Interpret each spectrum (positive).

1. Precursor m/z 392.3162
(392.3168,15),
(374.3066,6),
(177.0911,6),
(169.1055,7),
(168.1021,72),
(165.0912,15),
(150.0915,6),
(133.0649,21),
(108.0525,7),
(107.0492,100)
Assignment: Likely formula C24H41NO3 ([M+H]+, ion C24H42NO3+). Likely class: Benzene and substituted derivatives. Elutes at 324 s.
Fragment ions: m/z 392.3168 precursor; m/z 374.3066 C24H40NO2+ (H2O lost); m/z 177.0911 C11H13O2+; m/z 168.1021 C9H14NO2+; m/z 165.0912 C10H13O2+; m/z 150.0915 C9H12NO+; m/z 133.0649 C9H9O+; m/z 107.0492 C7H7O+
Structure candidates for C24H41NO3 [M+H]+, most likely first: CCCCCCCCCCCCCCC(=O)NC(CO)Cc1ccc(O)cc1 (in silico) (16%); other (84%)

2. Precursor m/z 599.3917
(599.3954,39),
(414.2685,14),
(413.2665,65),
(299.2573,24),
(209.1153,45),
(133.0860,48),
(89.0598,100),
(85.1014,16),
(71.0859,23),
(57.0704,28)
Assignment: Likely formula C34H56O7 ([M+Na]+, ion C34H56NaO7+). Likely class: Steroids and steroid derivatives. Elutes at 327 s.
Fragment ions: m/z 599.3954 precursor; m/z 299.2573 C18H35O3+; m/z 209.1153 C10H18NaO3+; m/z 85.1014 C6H13+; m/z 71.0859 C5H11+; m/z 57.0704 C4H9+

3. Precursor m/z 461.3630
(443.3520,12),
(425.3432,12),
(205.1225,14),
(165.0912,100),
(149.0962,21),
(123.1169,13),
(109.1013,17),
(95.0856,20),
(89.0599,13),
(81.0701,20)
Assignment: Composition C29H49O4+; not identified further. Likely class: Prenol lipids. Elutes at 328 s.
Fragment ions: m/z 443.3520 C29H47O3+ (H2O lost); m/z 425.3432 C29H45O2+ (2 H2O lost); m/z 205.1225 C13H17O2+; m/z 165.0912 C10H13O2+; m/z 149.0962 C10H13O+; m/z 123.1169 C9H15+; m/z 109.1013 C8H13+; m/z 95.0856 C7H11+; m/z 81.0701 C6H9+

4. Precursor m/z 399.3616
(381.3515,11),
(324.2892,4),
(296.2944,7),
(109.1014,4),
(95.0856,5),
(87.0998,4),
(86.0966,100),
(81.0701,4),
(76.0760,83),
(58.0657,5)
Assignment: Likely formula C23H46N2O3 ([M+H]+, ion C23H47N2O3+). Likely class: Carboxylic acids and derivatives. Elutes at 329 s.
Fragment ions: m/z 324.2892 C20H38NO2+ (C3H9NO lost); m/z 296.2944 C19H38NO+; m/z 109.1014 C8H13+; m/z 95.0856 C7H11+; m/z 86.0966 C5H12N+; m/z 76.0760 C3H10NO+; m/z 58.0657 C3H8N+

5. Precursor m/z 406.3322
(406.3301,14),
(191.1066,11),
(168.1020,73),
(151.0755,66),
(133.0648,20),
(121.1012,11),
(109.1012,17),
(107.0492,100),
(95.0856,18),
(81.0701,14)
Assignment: Best formula C25H43NO3 as [M+H]+; not identified further. Elutes at 331 s.
Fragment ions: m/z 406.3301 precursor; m/z 191.1066 C12H15O2+; m/z 168.1020 C9H14NO2+; m/z 151.0755 C9H11O2+; m/z 133.0648 C9H9O+; m/z 121.1012 C9H13+; m/z 109.1012 C8H13+; m/z 107.0492 C7H7O+; m/z 95.0856 C7H11+; m/z 81.0701 C6H9+

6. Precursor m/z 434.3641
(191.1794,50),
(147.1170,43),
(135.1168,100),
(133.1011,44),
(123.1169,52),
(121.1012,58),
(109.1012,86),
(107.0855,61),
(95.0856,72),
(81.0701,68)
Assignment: Likely formula C27H44O3 ([M+NH4]+, ion C27H48NO3+). Elutes at 332 s.
Fragment ions: m/z 191.1794 C14H23+; m/z 147.1170 C11H15+; m/z 135.1168 C10H15+; m/z 133.1011 C10H13+; m/z 123.1169 C9H15+; m/z 121.1012 C9H13+; m/z 109.1012 C8H13+; m/z 107.0855 C8H11+; m/z 95.0856 C7H11+; m/z 81.0701 C6H9+
Structure candidates for C27H44O3 [M+NH4]+, most likely first: Calcitriol, C=C1C(=CC=C2CCCC3(C)C2CCC3C(C)CCCC(C)(C)O)CC(O)CC1O (11%); 3-Epicabraleahydroxylactone, CC1(C2CCC3(C)C2CCC2C4(C)CCC(O)C(C)(C)C4CCC23C)CCC(=O)O1 (7%); Secalciferol, C=C1CCC(O)CC1=CC=C1CCCC2(C)C1CCC2C(C)CCC(O)C(C)(C)O (6%); CC(CCC(=O)C(C)(C)OO)C1CCC2C3CC=C4CCCCC4(C)C3CCC12C (3%); CC1(C2CCC3(C)C4CCC5C(C)(C)C(O)CCC5(C)C4CCC23C)CCC(=O)O1 (3%); other (70%)

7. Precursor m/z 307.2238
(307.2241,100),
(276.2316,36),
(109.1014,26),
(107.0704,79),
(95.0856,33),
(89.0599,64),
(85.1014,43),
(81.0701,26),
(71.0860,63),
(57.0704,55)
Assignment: Composition C17H32NaO3+; not identified further. Another ion of the same compound would help confirm this. Elutes at 334 s.
Fragment ions: m/z 307.2241 precursor; m/z 109.1014 C8H13+; m/z 107.0704 C4H11O3+; m/z 95.0856 C7H11+; m/z 85.1014 C6H13+; m/z 81.0701 C6H9+; m/z 71.0860 C5H11+; m/z 57.0704 C4H9+

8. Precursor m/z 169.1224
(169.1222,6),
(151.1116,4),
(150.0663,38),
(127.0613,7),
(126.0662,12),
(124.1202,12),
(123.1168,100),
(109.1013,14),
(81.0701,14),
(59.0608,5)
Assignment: Likely formula C10H16O2 ([M+H]+, ion C10H17O2+). Elutes at 341 s.
Fragment ions: m/z 169.1222 precursor; m/z 151.1116 C10H15O+ (H2O lost); m/z 123.1168 C9H15+ (CH2O2 lost); m/z 109.1013 C8H13+ (C2H4O2 lost); m/z 81.0701 C6H9+ (C4H8O2 lost)
Structure candidates for C10H16O2 [M+H]+, most likely first: Geranic acid, CC(C)=CCCC(C)=CC(=O)O (36%); CC1COC(=O)C2C(C)CCC12 (11%); Chrysanthemic acid, CC(C)=CC1C(C(=O)O)C1(C)C (8%); 2-tert-butyl-4-methyl-2,3-dihydropyran-6-one, CC1=CC(=O)OC(C(C)(C)C)C1 (4%); 6,6-dimethyl-3-propan-2-ylideneoxan-2-one, CC(C)=C1CCC(C)(C)OC1=O (3%); other (38%)

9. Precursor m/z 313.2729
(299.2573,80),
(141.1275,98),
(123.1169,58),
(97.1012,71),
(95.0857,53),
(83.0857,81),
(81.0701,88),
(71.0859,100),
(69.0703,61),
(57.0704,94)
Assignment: Composition C19H37O3+; not identified further. Likely class: Fatty Acyls. Elutes at 343 s.
Fragment ions: m/z 299.2573 C18H35O3+ (CH2 lost); m/z 141.1275 C9H17O+; m/z 123.1169 C9H15+; m/z 97.1012 C7H13+; m/z 95.0857 C7H11+; m/z 83.0857 C6H11+; m/z 81.0701 C6H9+; m/z 71.0859 C5H11+; m/z 69.0703 C5H9+; m/z 57.0704 C4H9+

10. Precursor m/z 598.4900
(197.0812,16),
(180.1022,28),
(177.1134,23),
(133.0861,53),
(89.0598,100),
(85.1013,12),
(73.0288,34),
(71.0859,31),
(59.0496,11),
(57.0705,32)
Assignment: Composition C31H68NO9+; not identified further. Likely class: Organooxygen compounds. Elutes at 348 s.
Fragment ions: m/z 197.0812 C10H13O4+; m/z 180.1022 C10H14NO2+; m/z 85.1013 C6H13+; m/z 73.0288 C3H5O2+; m/z 71.0859 C5H11+; m/z 59.0496 C3H7O+; m/z 57.0705 C4H9+

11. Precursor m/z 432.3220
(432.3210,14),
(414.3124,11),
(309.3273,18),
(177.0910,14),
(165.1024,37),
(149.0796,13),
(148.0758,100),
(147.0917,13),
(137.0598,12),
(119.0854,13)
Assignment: Formula C25H41N3O3 ([M+H]+), rings plus double bonds: 7. No structure assigned. Elutes at 353 s.
Fragment ions: m/z 432.3210 precursor; m/z 414.3124 C25H40N3O2+ (H2O lost); m/z 177.0910 C11H13O2+; m/z 165.1024 C9H13N2O+; m/z 148.0758 C9H10NO+; m/z 147.0917 C9H11N2+; m/z 137.0598 C8H9O2+; m/z 119.0854 C9H11+

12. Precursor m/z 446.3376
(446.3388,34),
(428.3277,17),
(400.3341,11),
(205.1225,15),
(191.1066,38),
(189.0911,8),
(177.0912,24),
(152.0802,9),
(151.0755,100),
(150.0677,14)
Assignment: Best formula C26H43N3O3 as [M+H]+; not identified further. Elutes at 358 s.
Fragment ions: m/z 446.3388 precursor; m/z 428.3277 C26H42N3O2+ (H2O lost); m/z 400.3341 C25H42N3O+ (CH2O2 lost); m/z 205.1225 C13H17O2+; m/z 191.1066 C12H15O2+; m/z 189.0911 C12H13O2+; m/z 177.0912 C11H13O2+; m/z 151.0755 C9H11O2+; m/z 150.0677 C9H10O2+•

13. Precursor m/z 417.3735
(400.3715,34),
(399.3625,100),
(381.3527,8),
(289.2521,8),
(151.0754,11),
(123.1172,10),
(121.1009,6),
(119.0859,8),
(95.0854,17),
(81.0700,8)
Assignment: Likely formula C28H48O2 ([M+H]+, ion C28H49O2+). Elutes at 360 s.
Fragment ions: m/z 400.3715 C28H48O+•; m/z 399.3625 C28H47O+ (H2O lost); m/z 381.3527 C28H45+ (2 H2O lost); m/z 289.2521 C20H33O+; m/z 151.0754 C9H11O2+; m/z 123.1172 C9H15+; m/z 121.1009 C9H13+; m/z 119.0859 C9H11+; m/z 95.0854 C7H11+; m/z 81.0700 C6H9+
Structure candidates for C28H48O2 [M+H]+, most likely first: CC(C)CCCC(C)C1CC(C)(O)C2C3=CCC4CC(O)CCC4(C)C3CCC12C (11%); CC(C)CCCC(C)C1CC(O)C2(C)C3=CCC4CC(O)CCC4(C)C3CCC12C (5%); CC(C)CCCC(C)C1CCC2C3C(CCC12C)C1(C)CCC(O)CC1=CC3(C)O (3%); other (81%)

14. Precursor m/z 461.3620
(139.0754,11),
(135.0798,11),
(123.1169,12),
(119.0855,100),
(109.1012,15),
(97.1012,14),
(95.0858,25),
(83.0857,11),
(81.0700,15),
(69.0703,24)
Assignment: Composition C29H49O4+; not identified further. Elutes at 374 s.
Fragment ions: m/z 139.0754 C8H11O2+; m/z 135.0798 C9H11O+; m/z 123.1169 C9H15+; m/z 119.0855 C9H11+; m/z 109.1012 C8H13+; m/z 97.1012 C7H13+; m/z 95.0858 C7H11+; m/z 83.0857 C6H11+; m/z 81.0700 C6H9+; m/z 69.0703 C5H9+

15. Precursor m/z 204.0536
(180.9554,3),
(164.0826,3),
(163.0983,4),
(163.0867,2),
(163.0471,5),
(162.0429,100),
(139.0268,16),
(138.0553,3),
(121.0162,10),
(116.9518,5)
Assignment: Likely formula C8H11N3O ([M+K]+, ion C8H11KN3O+). Likely class: Organonitrogen compounds. Another ion of the same compound would help confirm this. Elutes at 391 s.
Fragment ions: m/z 162.0429 C6H9KN3+ (C2H2O lost); m/z 139.0268 C4H8KN2O+ (C4H3N lost); m/z 121.0162 C4H6KN2+ (C4H5NO lost)

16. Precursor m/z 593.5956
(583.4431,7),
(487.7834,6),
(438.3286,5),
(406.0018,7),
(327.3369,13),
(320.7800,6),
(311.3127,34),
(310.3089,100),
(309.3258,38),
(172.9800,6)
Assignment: No confident match or formula. Elutes at 397 s.

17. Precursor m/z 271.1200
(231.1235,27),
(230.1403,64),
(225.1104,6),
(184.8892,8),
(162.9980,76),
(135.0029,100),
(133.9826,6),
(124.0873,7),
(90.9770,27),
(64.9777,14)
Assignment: Unknown. Elutes at 422 s.

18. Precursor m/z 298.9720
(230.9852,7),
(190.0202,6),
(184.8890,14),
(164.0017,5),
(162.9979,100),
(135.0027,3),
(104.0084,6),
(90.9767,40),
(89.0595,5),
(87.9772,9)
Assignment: Unknown. Elutes at 428 s.

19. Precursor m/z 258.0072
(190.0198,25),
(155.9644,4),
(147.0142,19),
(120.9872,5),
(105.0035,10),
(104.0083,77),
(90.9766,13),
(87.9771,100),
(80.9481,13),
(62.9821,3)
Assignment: No annotation. Elutes at 450 s.

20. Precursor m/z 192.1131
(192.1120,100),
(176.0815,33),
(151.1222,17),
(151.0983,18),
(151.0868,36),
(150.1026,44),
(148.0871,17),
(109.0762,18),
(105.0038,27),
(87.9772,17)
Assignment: Best ion formula, uncertain: C10H14N3O+. Elutes at 459 s.
Fragment ions: m/z 192.1120 precursor; m/z 176.0815 C9H10N3O+ (CH4 lost); m/z 151.0983 C9H13NO+•; m/z 151.0868 C8H11N2O+ (C2H3N lost); m/z 150.1026 C8H12N3+ (C2H2O lost); m/z 148.0871 C8H10N3+ (C2H4O lost); m/z 109.0762 C6H9N2+ (C4H5NO lost)

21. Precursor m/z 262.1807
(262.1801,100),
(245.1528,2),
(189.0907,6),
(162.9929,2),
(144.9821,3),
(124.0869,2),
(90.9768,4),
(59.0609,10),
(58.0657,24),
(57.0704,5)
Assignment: Composition C16H24NO2+; not identified further. Elutes at 461 s.
Fragment ions: m/z 262.1801 precursor; m/z 245.1528 C16H21O2+ (NH3 lost); m/z 189.0907 C12H13O2+ (C4H11N lost); m/z 58.0657 C3H8N+; m/z 57.0704 C4H9+

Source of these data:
Organism: Rattus norvegicus
Mass spectrometer: Q Exactive
Preparation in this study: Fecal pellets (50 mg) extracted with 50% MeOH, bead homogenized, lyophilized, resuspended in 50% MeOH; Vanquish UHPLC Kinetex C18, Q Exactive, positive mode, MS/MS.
This injection: material: feces
Project: ONR RatStudy
